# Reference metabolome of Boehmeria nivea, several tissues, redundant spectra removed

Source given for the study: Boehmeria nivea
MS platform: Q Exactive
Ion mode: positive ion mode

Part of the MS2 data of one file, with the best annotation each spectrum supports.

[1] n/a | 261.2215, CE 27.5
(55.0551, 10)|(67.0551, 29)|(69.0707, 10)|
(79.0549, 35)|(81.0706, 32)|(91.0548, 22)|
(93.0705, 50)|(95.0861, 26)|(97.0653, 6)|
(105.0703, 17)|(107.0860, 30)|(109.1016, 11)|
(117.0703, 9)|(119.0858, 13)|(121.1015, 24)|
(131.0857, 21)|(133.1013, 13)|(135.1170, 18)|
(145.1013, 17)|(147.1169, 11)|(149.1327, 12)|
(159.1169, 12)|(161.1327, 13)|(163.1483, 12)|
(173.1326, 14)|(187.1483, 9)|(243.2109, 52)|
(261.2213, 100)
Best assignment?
Ion formula C18H29O+; adduct and structure open.
Annotated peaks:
261.2213: precursor
243.2109: C18H27+
187.1483: C14H19+
173.1326: C13H17+
163.1483: C12H19+
161.1327: C12H17+
159.1169: C12H15+
149.1327: C11H17+
147.1169: C11H15+
145.1013: C11H13+
135.1170: C10H15+
133.1013: C10H13+
131.0857: C10H11+
121.1015: C9H13+
119.0858: C9H11+
117.0703: C9H9+
109.1016: C8H13+
107.0860: C8H11+
105.0703: C8H9+
97.0653: C6H9O+
95.0861: C7H11+
93.0705: C7H9+
91.0548: C7H7+
81.0706: C6H9+
79.0549: C6H7+
69.0707: C5H9+
67.0551: C5H7+
55.0551: C4H7+

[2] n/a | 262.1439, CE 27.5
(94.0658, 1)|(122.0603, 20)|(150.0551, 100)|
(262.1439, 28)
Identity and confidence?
Ion formula C15H20NO3+; adduct and structure open.
Annotated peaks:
262.1439: precursor
150.0551: C8H8NO2+
122.0603: C7H8NO+

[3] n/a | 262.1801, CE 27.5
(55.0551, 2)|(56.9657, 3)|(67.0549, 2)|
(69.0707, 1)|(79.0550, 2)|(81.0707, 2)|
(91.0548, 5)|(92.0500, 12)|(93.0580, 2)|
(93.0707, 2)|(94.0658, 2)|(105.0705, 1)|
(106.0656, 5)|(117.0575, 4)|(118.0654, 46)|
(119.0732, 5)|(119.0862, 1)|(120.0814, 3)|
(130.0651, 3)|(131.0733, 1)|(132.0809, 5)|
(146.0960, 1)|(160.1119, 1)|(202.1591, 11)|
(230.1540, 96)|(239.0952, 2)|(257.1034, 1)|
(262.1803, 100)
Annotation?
Ion formula C16H24NO2+; adduct and structure open.
Annotated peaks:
262.1803: precursor
230.1540: C15H20NO+
202.1591: C14H20N+
132.0809: C9H10N+
118.0654: C8H8N+
106.0656: C7H8N+
92.0500: C6H6N+
91.0548: C7H7+

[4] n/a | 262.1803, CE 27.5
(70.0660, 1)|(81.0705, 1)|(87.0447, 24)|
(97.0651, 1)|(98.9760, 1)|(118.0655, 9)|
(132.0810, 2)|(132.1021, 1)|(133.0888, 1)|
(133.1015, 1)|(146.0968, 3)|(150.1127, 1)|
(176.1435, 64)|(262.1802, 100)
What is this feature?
Ion formula C16H24NO2+; adduct and structure open.
Annotated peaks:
262.1802: precursor
176.1435: C12H18N+
146.0968: C10H12N+
118.0655: C8H8N+
87.0447: C4H7O2+

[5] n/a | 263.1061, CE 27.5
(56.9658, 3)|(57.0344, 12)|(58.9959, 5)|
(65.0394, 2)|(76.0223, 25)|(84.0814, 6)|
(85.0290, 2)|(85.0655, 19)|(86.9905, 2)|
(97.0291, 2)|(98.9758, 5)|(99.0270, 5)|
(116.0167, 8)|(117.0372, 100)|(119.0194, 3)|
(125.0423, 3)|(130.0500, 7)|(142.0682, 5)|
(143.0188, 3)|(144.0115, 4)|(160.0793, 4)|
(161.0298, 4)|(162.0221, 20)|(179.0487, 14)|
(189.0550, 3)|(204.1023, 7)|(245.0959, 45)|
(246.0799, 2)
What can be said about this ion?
Likely formula C10H18N2O4S ([M+H]+, ion C10H19N2O4S+). Class: Carboxylic acids and derivatives.
Annotated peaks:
245.0959: C10H17N2O3S+
179.0487: C5H11N2O3S+
162.0221: C5H8NO3S+
144.0115: C5H6NO2S+
142.0682: C7H12NS+
130.0500: C5H8NO3+
117.0372: C5H9OS+
116.0167: C4H6NOS+
99.0270: C5H7S+
98.9758: H3O4S+
85.0655: C5H9O+
84.0814: C5H10N+
76.0223: C2H6NS+
58.9959: C2H3S+
57.0344: C3H5O+
